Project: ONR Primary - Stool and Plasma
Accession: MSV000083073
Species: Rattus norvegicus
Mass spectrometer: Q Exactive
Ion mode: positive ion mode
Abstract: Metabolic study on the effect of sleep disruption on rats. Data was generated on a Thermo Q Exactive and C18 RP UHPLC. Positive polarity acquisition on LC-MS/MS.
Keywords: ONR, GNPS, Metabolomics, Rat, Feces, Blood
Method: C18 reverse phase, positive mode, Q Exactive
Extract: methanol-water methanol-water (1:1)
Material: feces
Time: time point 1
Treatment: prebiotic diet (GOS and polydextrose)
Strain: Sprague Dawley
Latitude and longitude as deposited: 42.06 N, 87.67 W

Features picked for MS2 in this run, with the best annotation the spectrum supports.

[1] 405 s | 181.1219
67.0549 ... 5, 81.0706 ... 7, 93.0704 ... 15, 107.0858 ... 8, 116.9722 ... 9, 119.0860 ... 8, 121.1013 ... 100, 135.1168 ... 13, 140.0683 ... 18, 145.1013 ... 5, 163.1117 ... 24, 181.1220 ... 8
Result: Ion formula C11H17O2+; adduct and structure open. (p = 1.00)

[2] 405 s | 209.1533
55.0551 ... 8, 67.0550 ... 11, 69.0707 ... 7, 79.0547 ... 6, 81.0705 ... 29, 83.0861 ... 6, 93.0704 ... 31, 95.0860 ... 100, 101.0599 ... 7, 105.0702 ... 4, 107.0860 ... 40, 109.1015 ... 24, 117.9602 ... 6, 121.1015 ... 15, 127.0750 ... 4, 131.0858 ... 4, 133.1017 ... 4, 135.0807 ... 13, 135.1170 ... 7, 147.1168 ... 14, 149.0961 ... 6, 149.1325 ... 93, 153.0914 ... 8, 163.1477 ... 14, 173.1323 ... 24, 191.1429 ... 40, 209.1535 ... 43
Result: Fragment formulas: 191.1429 C13H19O+, 149.1325 C11H17+, 95.0860 C7H11+. Ion formula C13H21O2+; adduct and structure open. (p = 1.00)

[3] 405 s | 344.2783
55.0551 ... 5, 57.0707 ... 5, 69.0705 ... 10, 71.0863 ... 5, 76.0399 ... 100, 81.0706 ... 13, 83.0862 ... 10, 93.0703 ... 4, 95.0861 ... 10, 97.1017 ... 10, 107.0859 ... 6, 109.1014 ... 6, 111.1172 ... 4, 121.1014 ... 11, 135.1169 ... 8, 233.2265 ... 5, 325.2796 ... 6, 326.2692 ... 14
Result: Assigned ions: 326.2692 C19H36NO3+, 76.0399 C2H6NO2+. Ion formula C19H38NO4+; adduct and structure open. (p = 1.00)

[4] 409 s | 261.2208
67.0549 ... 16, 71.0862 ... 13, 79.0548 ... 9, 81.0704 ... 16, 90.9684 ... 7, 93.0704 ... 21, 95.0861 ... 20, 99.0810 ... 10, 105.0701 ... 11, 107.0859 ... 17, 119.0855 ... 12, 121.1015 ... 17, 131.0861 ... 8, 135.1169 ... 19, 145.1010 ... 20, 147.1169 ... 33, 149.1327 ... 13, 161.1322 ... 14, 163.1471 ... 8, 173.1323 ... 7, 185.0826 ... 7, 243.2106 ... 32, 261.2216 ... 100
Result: Main product ions: 243.2106 C18H27+, 147.1169 C11H15+, 95.0861 C7H11+, 93.0704 C7H9+. Ion formula C18H29O+; adduct and structure open. (p = 1.00)

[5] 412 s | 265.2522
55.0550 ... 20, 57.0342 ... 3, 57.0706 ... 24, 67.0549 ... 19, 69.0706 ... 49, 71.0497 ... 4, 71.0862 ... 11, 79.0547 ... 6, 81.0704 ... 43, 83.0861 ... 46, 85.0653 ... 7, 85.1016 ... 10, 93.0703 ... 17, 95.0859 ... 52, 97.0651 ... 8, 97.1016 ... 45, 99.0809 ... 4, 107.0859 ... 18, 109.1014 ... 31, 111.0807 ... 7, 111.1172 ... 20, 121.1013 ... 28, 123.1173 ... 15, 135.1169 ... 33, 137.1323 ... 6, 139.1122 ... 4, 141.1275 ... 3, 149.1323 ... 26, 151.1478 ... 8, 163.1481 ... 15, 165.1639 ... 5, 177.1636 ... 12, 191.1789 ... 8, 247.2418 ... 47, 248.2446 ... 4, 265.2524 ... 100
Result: The precursor loses H2O (water) to 247.2418. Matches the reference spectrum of FA 18:1: C18H34O2, ion [M+H-H2O]+. Double-bond position and branching are not determined.

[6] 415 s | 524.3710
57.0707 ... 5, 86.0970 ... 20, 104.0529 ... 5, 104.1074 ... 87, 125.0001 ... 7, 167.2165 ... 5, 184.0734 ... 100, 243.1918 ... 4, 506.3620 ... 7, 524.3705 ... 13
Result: Assigned ions: 506.3620 C26H53NO6P+, 184.0734 C5H15NO4P+, 104.1074 C5H14NO+, 86.0970 C5H12N+. LPC 18:0, C26H54NO7P, [M+H]+; lysophosphatidylcholine by its class-specific fragments. Branching and the place of the chain on the backbone are not determined.

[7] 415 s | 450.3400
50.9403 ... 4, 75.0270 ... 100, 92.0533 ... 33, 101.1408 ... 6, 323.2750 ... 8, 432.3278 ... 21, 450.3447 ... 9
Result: C27H48NO2S+; most likely C27H47NO2S as [M+H]+. No structure assigned. (p = 0.95).
Candidates for C27H47NO2S [M+H]+, with the chance of each: CSCCNC(=O)CCC(C)C1CCC2C3CCC4CC(O)CCC4(C)C3CCC12C (in silico), p=21%; something else, p=79%

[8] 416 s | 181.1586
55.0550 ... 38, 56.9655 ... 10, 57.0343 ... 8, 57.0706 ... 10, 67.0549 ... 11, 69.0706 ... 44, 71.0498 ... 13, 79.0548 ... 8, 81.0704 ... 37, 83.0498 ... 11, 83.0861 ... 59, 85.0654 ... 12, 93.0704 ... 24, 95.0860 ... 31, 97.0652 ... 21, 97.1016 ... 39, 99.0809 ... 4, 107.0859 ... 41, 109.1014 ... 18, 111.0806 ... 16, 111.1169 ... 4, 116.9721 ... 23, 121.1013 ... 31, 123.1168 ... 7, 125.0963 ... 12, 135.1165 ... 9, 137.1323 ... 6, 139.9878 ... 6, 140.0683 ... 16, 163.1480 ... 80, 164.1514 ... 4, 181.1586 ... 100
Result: Assigned ions: 163.1480 C12H19+, 107.0859 C8H11+, 83.0861 C6H11+, 69.0706 C5H9+. Ion formula C12H21O+; adduct and structure open. (p = 1.00)

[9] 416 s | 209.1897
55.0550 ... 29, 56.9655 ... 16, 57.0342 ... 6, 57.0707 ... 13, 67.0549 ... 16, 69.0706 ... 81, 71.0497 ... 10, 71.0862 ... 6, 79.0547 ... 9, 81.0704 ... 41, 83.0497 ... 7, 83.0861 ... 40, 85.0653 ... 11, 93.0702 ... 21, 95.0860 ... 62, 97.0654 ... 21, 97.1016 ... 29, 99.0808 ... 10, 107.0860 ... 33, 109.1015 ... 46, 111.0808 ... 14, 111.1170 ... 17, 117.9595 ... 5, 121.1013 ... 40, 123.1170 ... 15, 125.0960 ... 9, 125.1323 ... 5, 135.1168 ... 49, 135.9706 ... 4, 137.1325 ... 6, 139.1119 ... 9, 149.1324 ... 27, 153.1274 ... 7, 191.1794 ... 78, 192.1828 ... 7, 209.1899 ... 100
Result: Fragments: 191.1794 C14H23+, 69.0706 C5H9+. Ion formula C14H25O+; adduct and structure open. Class: Fatty Acyls. (p = 1.00)

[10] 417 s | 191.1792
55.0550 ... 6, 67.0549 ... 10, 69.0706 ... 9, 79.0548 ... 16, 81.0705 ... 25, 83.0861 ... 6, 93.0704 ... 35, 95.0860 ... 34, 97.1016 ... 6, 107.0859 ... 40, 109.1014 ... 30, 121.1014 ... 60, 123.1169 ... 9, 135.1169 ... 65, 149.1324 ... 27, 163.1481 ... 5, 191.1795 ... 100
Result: Main product ions: 135.1169 C10H15+, 121.1014 C9H13+, 109.1014 C8H13+, 107.0859 C8H11+, 95.0860 C7H11+, 93.0704 C7H9+. Ion formula C14H23+; adduct and structure open. (p = 1.00)

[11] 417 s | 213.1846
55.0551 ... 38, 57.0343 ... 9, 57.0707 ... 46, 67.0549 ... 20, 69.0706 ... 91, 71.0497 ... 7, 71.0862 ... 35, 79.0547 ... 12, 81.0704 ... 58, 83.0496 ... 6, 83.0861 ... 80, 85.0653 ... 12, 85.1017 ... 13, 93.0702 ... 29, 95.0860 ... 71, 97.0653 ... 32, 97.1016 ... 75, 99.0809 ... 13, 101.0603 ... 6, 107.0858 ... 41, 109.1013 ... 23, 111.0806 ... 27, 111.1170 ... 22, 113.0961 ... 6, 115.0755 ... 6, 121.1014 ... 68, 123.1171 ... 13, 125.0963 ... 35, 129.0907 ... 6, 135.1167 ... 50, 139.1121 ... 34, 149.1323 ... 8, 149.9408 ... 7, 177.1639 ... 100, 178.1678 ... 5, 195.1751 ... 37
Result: Fragments: 177.1639 C13H21+, 83.0861 C6H11+, 69.0706 C5H9+. Ion formula C13H25O2+; adduct and structure open. (p = 1.00).
Candidates, with the chance of each: 13-Hydroxytridecanoic acid, O=C(O)CCCCCCCCCCCCO as [M+H-H2O]+, p=4%; delta-Tridecalactone, CCCCCCCCC1CCCC(=O)O1 as [M+H]+, p=4%; 8-hydroxytridecanoic acid, CCCCCC(O)CCCCCCC(=O)O as [M+H-H2O]+, p=3%; something else, p=89%

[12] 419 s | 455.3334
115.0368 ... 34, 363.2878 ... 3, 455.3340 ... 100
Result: Fragments: 363.2878 C21H40NaO3+, 115.0368 C3H8NaO3+. C24H48NaO6+; most likely C24H48O6 as [M+Na]+. No structure assigned. (p = 1.00)

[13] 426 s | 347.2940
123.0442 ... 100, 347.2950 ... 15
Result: Ion formula C23H39O2+; adduct and structure open. (p = 0.99).
Candidates for C23H38O2 [M+H]+, with the chance of each: 2-heptadecylcyclohexa-2,5-diene-1,4-dione, CCCCCCCCCCCCCCCCCC1=CC(=O)C=CC1=O, p=28%; 4-[(Z)-heptadec-10-enyl]benzene-1,2-diol, CCCCCCC=CCCCCCCCCCc1ccc(O)c(O)c1, p=9%; heptadecenylresorcinol, CCCCCCCCCCCCCCCC=Cc1c(O)cccc1O, p=3%; something else, p=60%

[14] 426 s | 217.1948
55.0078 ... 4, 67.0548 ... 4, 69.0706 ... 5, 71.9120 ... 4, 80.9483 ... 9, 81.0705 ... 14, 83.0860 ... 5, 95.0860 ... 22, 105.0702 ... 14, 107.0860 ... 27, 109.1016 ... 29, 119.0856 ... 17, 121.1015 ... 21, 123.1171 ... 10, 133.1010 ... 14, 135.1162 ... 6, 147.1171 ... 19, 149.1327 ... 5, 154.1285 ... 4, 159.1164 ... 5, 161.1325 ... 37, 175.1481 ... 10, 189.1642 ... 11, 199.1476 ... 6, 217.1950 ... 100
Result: Main product ions: 161.1325 C12H17+, 109.1016 C8H13+, 107.0860 C8H11+. Ion formula C16H25+; adduct and structure open. (p = 1.00)

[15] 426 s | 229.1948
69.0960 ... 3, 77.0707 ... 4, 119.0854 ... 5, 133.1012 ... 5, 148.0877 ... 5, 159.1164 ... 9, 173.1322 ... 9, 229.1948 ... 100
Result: Fragments: 173.1322 C13H17+, 159.1164 C12H15+, 133.1012 C10H13+, 119.0854 C9H11+. Ion formula C17H25+; adduct and structure open. (p = 0.99)

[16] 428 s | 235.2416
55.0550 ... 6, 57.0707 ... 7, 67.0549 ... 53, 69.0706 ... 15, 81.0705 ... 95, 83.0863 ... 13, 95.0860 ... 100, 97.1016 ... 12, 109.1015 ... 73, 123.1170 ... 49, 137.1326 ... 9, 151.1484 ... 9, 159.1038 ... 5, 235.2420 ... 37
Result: Fragment formulas: 109.1015 C8H13+, 95.0860 C7H11+, 81.0705 C6H9+. Ion formula C17H31+; adduct and structure open. (p = 1.00).
Candidates, with the chance of each: heptadeca-8,10-dien-7-ol, CCCCCCC=CC=CC(O)CCCCCC as [M+H-H2O]+, p=12%; heptadeca-9,11-dien-8-ol, CCCCCC=CC=CC(O)CCCCCCC as [M+H-H2O]+, p=12%; heptadeca-7,9-dien-6-ol, CCCCCCCC=CC=CC(O)CCCCC as [M+H-H2O]+, p=12%; 3Z,6Z,9Z-Heptadecatriene, CCC=CCC=CCC=CCCCCCCC as [M+H]+, p=8%; something else, p=56%

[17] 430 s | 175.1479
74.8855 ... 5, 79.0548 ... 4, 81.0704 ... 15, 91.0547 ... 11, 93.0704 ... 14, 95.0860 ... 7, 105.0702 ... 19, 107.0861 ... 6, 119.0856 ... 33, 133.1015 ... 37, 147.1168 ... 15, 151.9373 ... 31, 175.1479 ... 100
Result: Fragments: 147.1168 C11H15+, 133.1015 C10H13+, 119.0856 C9H11+, 105.0702 C8H9+. Ion formula C13H19+; adduct and structure open. (p = 1.00)

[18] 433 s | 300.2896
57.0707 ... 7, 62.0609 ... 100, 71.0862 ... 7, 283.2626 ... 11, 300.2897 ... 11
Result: Assigned ions: 283.2626 C18H35O2+, 71.0862 C5H11+, 62.0609 C2H8NO+, 57.0707 C4H9+. [M+H]+ of Palmitoylethanolamide (C18H37NO2); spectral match. C(C)CCCCCCCCCCCCCC(=O)NCCO Lipid shorthand: NAE 16:0. Chain, branch and double-bond positions are not determined.
